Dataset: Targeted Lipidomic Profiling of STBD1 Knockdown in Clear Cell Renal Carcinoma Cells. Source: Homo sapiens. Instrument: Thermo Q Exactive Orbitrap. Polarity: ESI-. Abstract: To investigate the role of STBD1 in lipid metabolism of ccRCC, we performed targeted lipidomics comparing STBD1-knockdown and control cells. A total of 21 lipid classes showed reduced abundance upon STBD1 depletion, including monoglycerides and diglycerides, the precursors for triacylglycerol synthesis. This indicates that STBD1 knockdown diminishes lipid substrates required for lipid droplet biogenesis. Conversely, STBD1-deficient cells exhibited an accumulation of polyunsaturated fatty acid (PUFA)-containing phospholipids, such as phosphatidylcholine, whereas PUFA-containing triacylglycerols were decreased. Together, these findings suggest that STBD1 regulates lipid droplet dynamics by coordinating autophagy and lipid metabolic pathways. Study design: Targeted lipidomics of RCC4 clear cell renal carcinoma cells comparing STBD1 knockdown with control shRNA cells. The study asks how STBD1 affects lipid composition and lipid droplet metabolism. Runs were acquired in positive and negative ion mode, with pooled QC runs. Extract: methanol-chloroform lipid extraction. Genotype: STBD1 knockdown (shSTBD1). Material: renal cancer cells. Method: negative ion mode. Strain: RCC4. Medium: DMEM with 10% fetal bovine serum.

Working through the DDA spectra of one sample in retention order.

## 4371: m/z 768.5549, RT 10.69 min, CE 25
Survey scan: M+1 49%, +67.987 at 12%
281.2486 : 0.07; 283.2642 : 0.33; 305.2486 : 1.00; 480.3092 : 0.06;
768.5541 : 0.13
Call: Level 3: PE 18:0_20:3 | C43H80NO8P | [M-H]-. Double-bond positions are not determined.
Peak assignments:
m/z 768.5541 precursor
m/z 480.3092 C23H47NO7P-
m/z 305.2486 C20H33O2-
m/z 283.2642 C18H35O2-
m/z 281.2486 C18H33O2-

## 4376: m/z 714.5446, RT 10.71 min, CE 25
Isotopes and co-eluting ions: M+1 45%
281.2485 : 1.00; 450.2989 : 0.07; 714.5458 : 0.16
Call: Likely formula C40H78NO7P ([M-H]-, ion C40H77NO7P-). Likely class: Glycerophospholipids.
Peak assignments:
m/z 714.5458 precursor
m/z 450.2989 C22H45NO6P-
m/z 281.2485 C18H33O2-

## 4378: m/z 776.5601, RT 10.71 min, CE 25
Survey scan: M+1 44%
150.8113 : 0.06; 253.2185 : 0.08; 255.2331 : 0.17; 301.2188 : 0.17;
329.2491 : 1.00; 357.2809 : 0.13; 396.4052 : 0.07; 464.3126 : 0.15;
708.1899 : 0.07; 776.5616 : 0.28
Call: Likely formula C45H80NO7P ([M-H]-, ion C45H79NO7P-). Likely class: Glycerophospholipids.
Peak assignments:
m/z 776.5616 precursor
m/z 329.2491 C22H33O2-
m/z 255.2331 C16H31O2-

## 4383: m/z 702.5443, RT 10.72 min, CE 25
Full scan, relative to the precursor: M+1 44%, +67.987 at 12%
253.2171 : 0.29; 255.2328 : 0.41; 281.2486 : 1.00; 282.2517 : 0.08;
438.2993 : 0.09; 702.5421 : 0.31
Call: Likely formula C39H78NO7P ([M-H]-, ion C39H77NO7P-). Likely class: Glycerophospholipids.
Peak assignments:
m/z 702.5421 precursor
m/z 438.2993 C21H45NO6P-
m/z 281.2486 C18H33O2-
m/z 255.2328 C16H31O2-
m/z 253.2171 C16H29O2-

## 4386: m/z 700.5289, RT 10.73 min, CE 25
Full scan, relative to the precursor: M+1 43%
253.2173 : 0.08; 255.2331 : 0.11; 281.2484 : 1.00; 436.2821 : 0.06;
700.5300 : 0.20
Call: Likely formula C39H76NO7P ([M-H]-, ion C39H75NO7P-). Likely class: Glycerophospholipids.
Peak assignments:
m/z 700.5300 precursor
m/z 436.2821 C21H43NO6P-
m/z 281.2484 C18H33O2-
m/z 255.2331 C16H31O2-
m/z 253.2173 C16H29O2-

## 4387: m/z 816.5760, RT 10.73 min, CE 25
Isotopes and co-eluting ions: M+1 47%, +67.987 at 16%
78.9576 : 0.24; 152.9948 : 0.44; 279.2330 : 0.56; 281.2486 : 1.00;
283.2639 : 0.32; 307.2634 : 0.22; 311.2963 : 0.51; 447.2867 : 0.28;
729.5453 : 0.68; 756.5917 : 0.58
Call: Head-group and chain ions give phosphatidylserine: PS 18:1_20:0, C44H84NO10P, [M-H]-.
Peak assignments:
m/z 729.5453 C41H78O8P-
m/z 447.2867 C23H44O6P-
m/z 311.2963 C20H39O2-
m/z 307.2634 C20H35O2-
m/z 283.2639 C18H35O2-
m/z 281.2486 C18H33O2-
m/z 279.2330 C18H31O2-
m/z 152.9948 C3H6O5P-

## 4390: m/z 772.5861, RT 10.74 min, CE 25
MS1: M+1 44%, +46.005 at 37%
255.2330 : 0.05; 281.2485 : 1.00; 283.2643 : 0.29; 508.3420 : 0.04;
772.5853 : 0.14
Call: The ion is C43H83NO8P-. Likely class: Glycerophospholipids.
Peak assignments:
m/z 772.5853 precursor
m/z 508.3420 C25H51NO7P-
m/z 283.2643 C18H35O2-
m/z 281.2485 C18H33O2-
m/z 255.2330 C16H31O2-

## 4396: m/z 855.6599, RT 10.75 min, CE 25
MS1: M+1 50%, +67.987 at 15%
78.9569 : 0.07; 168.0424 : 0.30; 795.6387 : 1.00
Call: sphingomyelin; SM 42:3;O2; C47H91N2O6P; [M+HCOO]-.
Peak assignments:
m/z 795.6387 C46H88N2O6P-
m/z 168.0424 C4H11NO4P-

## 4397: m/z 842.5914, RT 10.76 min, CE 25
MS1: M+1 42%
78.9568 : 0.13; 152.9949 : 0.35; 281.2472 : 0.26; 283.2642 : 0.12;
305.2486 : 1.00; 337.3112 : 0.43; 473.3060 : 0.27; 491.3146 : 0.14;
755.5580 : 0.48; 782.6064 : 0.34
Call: PS 18:1_22:1, C46H86NO10P, [M-H]-; phosphatidylserine by its class-specific fragments.
Peak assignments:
m/z 755.5580 C43H80O8P-
m/z 491.3146 C25H48O7P-
m/z 337.3112 C22H41O2-
m/z 305.2486 C20H33O2-
m/z 283.2642 C18H35O2-
m/z 152.9949 C3H6O5P-

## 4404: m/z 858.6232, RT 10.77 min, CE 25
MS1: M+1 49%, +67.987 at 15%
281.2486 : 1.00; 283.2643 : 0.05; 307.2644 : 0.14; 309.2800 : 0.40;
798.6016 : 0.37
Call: phosphatidylcholine; PC 18:1_20:1; C46H88NO8P; [M+HCOO]-.
Peak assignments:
m/z 798.6016 C45H85NO8P-
m/z 309.2800 C20H37O2-
m/z 307.2644 C20H35O2-
m/z 283.2643 C18H35O2-
m/z 281.2486 C18H33O2-

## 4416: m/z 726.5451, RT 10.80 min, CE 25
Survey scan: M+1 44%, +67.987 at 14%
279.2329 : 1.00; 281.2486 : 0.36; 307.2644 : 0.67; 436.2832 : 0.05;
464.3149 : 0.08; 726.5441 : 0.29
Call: Likely formula C41H78NO7P ([M-H]-, ion C41H77NO7P-). Likely class: Glycerophospholipids.
Peak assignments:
m/z 726.5441 precursor
m/z 464.3149 C23H47NO6P-
m/z 436.2832 C21H43NO6P-
m/z 307.2644 C20H35O2-
m/z 281.2486 C18H33O2-
m/z 279.2329 C18H31O2-

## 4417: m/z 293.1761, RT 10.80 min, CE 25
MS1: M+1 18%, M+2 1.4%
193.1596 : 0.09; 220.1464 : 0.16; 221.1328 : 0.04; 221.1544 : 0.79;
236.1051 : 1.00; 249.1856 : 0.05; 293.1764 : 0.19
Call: The ion is C17H25O4-.
Peak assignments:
m/z 293.1764 precursor
m/z 249.1856 C16H25O2-
m/z 236.1051 C13H16O4-•
m/z 221.1544 C14H21O2-
m/z 221.1328 C17H17-
m/z 220.1464 C14H20O2-•
m/z 193.1596 C13H21O-

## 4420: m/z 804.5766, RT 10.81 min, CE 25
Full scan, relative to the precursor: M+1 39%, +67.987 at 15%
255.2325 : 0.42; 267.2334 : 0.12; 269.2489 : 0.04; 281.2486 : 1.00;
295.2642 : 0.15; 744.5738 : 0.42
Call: [M+HCOO]- of PC 34:1, C42H82NO8P.
Peak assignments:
m/z 295.2642 C19H35O2-
m/z 281.2486 C18H33O2-
m/z 269.2489 C17H33O2-
m/z 267.2334 C17H31O2-
m/z 255.2325 C16H31O2-

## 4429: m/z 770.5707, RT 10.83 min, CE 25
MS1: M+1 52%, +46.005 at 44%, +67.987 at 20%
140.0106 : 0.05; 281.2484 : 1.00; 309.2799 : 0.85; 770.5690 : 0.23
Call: Fragments are those of a phosphatidylethanolamine. Mass fits PE 18:1_20:1, C43H82NO8P, as [M-H]-.
Peak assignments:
m/z 770.5690 precursor
m/z 309.2799 C20H37O2-
m/z 281.2484 C18H33O2-

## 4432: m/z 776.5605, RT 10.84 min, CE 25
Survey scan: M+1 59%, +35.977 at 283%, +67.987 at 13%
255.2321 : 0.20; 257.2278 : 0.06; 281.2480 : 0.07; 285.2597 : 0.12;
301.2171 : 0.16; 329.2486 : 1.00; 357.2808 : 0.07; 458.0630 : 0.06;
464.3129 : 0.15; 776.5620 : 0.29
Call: Likely formula C45H80NO7P ([M-H]-, ion C45H79NO7P-). Likely class: Glycerophospholipids.
Peak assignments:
m/z 776.5620 precursor
m/z 329.2486 C22H33O2-
m/z 301.2171 C20H29O2-
m/z 281.2480 C18H33O2-
m/z 257.2278 C19H29-
m/z 255.2321 C16H31O2-

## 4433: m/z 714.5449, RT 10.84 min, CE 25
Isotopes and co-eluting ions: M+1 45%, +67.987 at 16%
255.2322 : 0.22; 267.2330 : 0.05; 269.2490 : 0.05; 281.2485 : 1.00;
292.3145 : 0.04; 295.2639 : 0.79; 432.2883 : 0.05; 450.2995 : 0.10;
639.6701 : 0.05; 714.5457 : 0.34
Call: Likely formula C40H78NO7P ([M-H]-, ion C40H77NO7P-). Likely class: Glycerophospholipids.
Peak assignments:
m/z 714.5457 precursor
m/z 450.2995 C22H45NO6P-
m/z 432.2883 C22H43NO5P-
m/z 295.2639 C19H35O2-
m/z 281.2485 C18H33O2-
m/z 269.2490 C17H33O2-
m/z 267.2330 C17H31O2-
m/z 255.2322 C16H31O2-

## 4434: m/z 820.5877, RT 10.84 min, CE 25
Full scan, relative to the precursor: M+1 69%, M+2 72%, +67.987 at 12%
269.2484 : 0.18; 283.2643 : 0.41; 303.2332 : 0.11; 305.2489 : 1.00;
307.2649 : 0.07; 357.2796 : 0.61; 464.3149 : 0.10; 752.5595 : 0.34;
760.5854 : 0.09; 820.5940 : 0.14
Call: Level 3: PE 18:0_24:5 | C47H84NO8P | [M-H]-.
Peak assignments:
m/z 820.5940 precursor
m/z 752.5595 C43H79NO7P-
m/z 464.3149 C23H47NO6P-
m/z 357.2796 C24H37O2-
m/z 307.2649 C20H35O2-
m/z 305.2489 C20H33O2-
m/z 303.2332 C20H31O2-
m/z 283.2643 C18H35O2-
m/z 269.2484 C17H33O2-

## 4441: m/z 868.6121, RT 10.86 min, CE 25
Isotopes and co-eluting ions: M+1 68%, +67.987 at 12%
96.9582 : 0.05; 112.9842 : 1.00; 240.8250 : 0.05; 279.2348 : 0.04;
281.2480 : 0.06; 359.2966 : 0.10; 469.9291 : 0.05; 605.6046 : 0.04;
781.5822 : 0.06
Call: Not annotated.

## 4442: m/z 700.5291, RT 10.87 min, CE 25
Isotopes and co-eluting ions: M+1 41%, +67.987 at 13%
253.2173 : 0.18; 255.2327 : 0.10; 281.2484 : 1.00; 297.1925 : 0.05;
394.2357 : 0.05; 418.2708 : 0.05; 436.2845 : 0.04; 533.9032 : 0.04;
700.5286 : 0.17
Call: Likely formula C39H76NO7P ([M-H]-, ion C39H75NO7P-). Likely class: Glycerophospholipids.
Peak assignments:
m/z 700.5286 precursor
m/z 394.2357 C18H37NO6P-
m/z 281.2484 C18H33O2-
m/z 255.2327 C16H31O2-
m/z 253.2173 C16H29O2-

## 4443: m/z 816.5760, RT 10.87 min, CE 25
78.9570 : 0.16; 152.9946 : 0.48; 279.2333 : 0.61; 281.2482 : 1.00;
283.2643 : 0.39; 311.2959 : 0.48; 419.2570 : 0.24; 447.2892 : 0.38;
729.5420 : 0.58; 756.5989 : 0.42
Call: The ion is C44H83NO10P-. Likely class: Glycerophospholipids.
Peak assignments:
m/z 729.5420 C41H78O8P-
m/z 447.2892 C30H39O3-
m/z 419.2570 C21H40O6P-
m/z 311.2959 C20H39O2-
m/z 283.2643 C18H35O2-
m/z 281.2482 C18H33O2-
m/z 279.2333 C18H31O2-

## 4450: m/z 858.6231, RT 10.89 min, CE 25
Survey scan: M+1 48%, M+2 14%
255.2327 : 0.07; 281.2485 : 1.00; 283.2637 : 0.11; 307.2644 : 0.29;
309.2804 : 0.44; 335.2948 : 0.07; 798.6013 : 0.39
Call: Level 3: PC 18:1_20:1 | C46H88NO8P | [M+HCOO]-.
Peak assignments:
m/z 798.6013 C45H85NO8P-
m/z 335.2948 C22H39O2-
m/z 309.2804 C20H37O2-
m/z 307.2644 C20H35O2-
m/z 283.2637 C18H35O2-
m/z 281.2485 C18H33O2-
m/z 255.2327 C16H31O2-

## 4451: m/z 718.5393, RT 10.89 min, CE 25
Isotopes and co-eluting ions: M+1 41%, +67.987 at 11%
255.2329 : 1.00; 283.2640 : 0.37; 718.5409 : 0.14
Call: Lipid: PE 16:0_18:0 (C39H78NO8P, [M-H]-).
Peak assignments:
m/z 718.5409 precursor
m/z 283.2640 C18H35O2-
m/z 255.2329 C16H31O2-

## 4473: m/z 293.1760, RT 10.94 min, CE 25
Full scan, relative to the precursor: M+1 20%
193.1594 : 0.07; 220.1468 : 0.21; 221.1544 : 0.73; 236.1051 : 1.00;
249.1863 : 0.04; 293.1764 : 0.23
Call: The ion is C17H25O4-.
Peak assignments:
m/z 293.1764 precursor
m/z 249.1863 C16H25O2-
m/z 236.1051 C13H16O4-•
m/z 221.1544 C14H21O2-
m/z 220.1468 C14H20O2-•
m/z 193.1594 C13H21O-

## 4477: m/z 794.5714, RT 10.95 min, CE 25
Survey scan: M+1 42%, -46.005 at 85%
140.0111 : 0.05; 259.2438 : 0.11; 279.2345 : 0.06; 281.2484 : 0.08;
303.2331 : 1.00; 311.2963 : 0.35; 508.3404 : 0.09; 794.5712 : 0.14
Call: Lipid: PE 20:0_20:4 (C45H82NO8P, [M-H]-).
Peak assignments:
m/z 794.5712 precursor
m/z 508.3404 C25H51NO7P-
m/z 311.2963 C20H39O2-
m/z 303.2331 C20H31O2-
m/z 281.2484 C18H33O2-
m/z 259.2438 C19H31-
m/z 140.0111 C2H7NO4P-

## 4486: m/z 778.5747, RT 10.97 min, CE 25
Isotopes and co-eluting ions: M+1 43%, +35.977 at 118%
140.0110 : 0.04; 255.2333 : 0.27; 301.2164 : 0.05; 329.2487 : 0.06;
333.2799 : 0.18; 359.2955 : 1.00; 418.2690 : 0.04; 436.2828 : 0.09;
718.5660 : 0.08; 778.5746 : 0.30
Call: Likely formula C45H82NO7P ([M-H]-, ion C45H81NO7P-). Likely class: Glycerophospholipids.
Peak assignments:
m/z 778.5746 precursor
m/z 436.2828 C21H43NO6P-
m/z 359.2955 C24H39O2-
m/z 333.2799 C22H37O2-
m/z 329.2487 C22H33O2-
m/z 301.2164 C20H29O2-
m/z 255.2333 C16H31O2-
m/z 140.0110 C2H7NO4P-

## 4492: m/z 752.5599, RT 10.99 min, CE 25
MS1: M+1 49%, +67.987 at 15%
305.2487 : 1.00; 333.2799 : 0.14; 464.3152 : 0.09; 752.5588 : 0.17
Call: The ion is C43H79NO7P-. Likely class: Glycerophospholipids.
Peak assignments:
m/z 752.5588 precursor
m/z 464.3152 C23H47NO6P-
m/z 333.2799 C22H37O2-
m/z 305.2487 C20H33O2-

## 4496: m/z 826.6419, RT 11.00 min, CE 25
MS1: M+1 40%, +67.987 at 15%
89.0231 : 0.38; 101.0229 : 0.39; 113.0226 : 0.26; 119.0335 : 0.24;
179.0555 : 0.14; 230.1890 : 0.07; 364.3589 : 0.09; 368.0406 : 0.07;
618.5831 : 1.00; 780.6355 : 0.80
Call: The ion is C47H88NO10-.
Peak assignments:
m/z 780.6355 C46H86NO8-
m/z 618.5831 C40H76NO3-
m/z 364.3589 C24H46NO-
m/z 179.0555 C6H11O6-

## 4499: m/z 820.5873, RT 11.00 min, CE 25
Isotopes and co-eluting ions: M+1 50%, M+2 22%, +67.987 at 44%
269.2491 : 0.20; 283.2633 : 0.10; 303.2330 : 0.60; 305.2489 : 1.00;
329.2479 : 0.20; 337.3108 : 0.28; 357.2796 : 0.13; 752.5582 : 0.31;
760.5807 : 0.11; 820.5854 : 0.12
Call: phosphatidylethanolamine; PE 42:5; C47H84NO8P; [M-H]-.
Peak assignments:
m/z 820.5854 precursor
m/z 752.5582 C43H79NO7P-
m/z 357.2796 C24H37O2-
m/z 337.3108 C22H41O2-
m/z 329.2479 C22H33O2-
m/z 305.2489 C20H33O2-
m/z 303.2330 C20H31O2-
m/z 283.2633 C18H35O2-
m/z 269.2491 C17H33O2-

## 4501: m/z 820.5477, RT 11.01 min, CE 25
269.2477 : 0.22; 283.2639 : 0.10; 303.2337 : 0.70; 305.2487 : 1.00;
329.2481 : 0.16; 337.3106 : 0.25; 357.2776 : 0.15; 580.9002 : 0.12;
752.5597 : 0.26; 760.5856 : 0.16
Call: [M-H+HCOONa]- of PE O-38:4, C43H80NO7P. This ion alone may not settle the call.
Peak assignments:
m/z 752.5597 C43H79NO7P-
m/z 357.2776 C22H38NaO2-
m/z 337.3106 C22H41O2-
m/z 329.2481 C22H33O2-
m/z 305.2487 C20H33O2-
m/z 303.2337 C20H31O2-
m/z 283.2639 C18H35O2-
m/z 269.2477 C17H33O2-

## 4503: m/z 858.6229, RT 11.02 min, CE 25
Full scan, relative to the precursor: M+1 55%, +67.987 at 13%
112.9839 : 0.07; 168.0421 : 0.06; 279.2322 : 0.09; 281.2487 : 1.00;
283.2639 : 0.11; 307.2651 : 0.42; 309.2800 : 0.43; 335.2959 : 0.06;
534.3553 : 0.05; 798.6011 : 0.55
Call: [M+HCOO]- of PC 18:1_20:1, C46H88NO8P (rule-based lipid annotation). Double-bond positions are not determined.
Peak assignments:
m/z 798.6011 C45H85NO8P-
m/z 534.3553 C27H53NO7P-
m/z 335.2959 C22H39O2-
m/z 309.2800 C20H37O2-
m/z 283.2639 C18H35O2-
m/z 281.2487 C18H33O2-
m/z 279.2322 C18H31O2-
m/z 168.0421 C4H11NO4P-

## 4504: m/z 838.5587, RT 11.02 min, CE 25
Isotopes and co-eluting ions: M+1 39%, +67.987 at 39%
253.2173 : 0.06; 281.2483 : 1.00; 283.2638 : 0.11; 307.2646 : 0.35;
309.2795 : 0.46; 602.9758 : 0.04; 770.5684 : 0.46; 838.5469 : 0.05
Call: [M-H+HCOONa]- of PE 38:2, C43H82NO8P. This ion alone may not settle the call.
Peak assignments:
m/z 309.2795 C20H37O2-
m/z 307.2646 C20H35O2-
m/z 283.2638 C18H35O2-
m/z 281.2483 C18H33O2-
m/z 253.2173 C16H29O2-

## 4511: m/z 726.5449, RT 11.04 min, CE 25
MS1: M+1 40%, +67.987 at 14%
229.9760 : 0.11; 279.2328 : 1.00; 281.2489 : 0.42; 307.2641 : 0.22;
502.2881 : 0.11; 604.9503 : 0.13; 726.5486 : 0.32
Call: Likely formula C41H78NO7P ([M-H]-, ion C41H77NO7P-). Likely class: Glycerophospholipids.
Peak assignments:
m/z 726.5486 precursor
m/z 307.2641 C20H35O2-
m/z 281.2489 C18H33O2-
m/z 279.2328 C18H31O2-

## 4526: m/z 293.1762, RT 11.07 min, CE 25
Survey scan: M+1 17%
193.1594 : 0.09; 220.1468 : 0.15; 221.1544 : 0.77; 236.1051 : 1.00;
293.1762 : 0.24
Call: The ion is C17H25O4-.
Peak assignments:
m/z 293.1762 precursor
m/z 236.1051 C13H16O4-•
m/z 221.1544 C14H21O2-
m/z 220.1468 C14H20O2-•
m/z 193.1594 C13H21O-

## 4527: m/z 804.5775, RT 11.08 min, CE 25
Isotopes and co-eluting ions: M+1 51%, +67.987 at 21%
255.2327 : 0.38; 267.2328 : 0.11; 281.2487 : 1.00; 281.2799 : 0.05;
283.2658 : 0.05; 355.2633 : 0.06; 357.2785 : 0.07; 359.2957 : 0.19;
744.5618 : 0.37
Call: [M+HCOO]- of PC 34:1, C42H82NO8P.
Peak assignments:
m/z 359.2957 C24H39O2-
m/z 355.2633 C24H35O2-
m/z 281.2487 C18H33O2-
m/z 267.2328 C17H31O2-
m/z 255.2327 C16H31O2-

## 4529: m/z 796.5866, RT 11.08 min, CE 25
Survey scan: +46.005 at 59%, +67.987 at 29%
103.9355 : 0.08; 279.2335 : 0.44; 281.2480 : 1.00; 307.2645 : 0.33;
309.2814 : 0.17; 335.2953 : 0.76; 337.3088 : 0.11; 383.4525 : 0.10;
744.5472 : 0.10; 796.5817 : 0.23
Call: Likely formula C45H84NO8P ([M-H]-, ion C45H83NO8P-). Likely class: Glycerophospholipids.
Peak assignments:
m/z 796.5817 precursor
m/z 744.5472 C45H77O6P-•
m/z 335.2953 C22H39O2-
m/z 307.2645 C20H35O2-
m/z 281.2480 C18H33O2-
m/z 279.2335 C18H31O2-

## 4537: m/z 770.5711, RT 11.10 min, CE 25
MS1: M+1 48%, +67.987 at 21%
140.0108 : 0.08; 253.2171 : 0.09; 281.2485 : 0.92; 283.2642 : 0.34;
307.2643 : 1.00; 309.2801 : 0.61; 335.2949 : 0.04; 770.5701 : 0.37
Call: phosphatidylethanolamine; PE 38:2; C43H82NO8P; [M-H]-.
Peak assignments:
m/z 770.5701 precursor
m/z 335.2949 C22H39O2-
m/z 309.2801 C20H37O2-
m/z 307.2643 C20H35O2-
m/z 283.2642 C18H35O2-
m/z 281.2485 C18H33O2-
m/z 253.2171 C16H29O2-
m/z 140.0108 C2H7NO4P-

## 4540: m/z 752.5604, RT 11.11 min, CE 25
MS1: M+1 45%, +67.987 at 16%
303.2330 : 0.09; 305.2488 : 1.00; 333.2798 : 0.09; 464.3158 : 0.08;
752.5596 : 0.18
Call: Likely formula C43H80NO7P ([M-H]-, ion C43H79NO7P-). Likely class: Glycerophospholipids.
Peak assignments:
m/z 752.5596 precursor
m/z 333.2798 C22H37O2-
m/z 305.2488 C20H33O2-
m/z 303.2330 C20H31O2-

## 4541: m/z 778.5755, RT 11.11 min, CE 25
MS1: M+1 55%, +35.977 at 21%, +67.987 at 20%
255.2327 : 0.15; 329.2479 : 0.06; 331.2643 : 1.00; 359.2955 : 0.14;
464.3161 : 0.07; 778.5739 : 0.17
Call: [M-H]- of PE O-40:5, C45H82NO7P.
Peak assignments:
m/z 778.5739 precursor
m/z 359.2955 C24H39O2-
m/z 331.2643 C22H35O2-
m/z 329.2479 C22H33O2-
m/z 255.2327 C16H31O2-
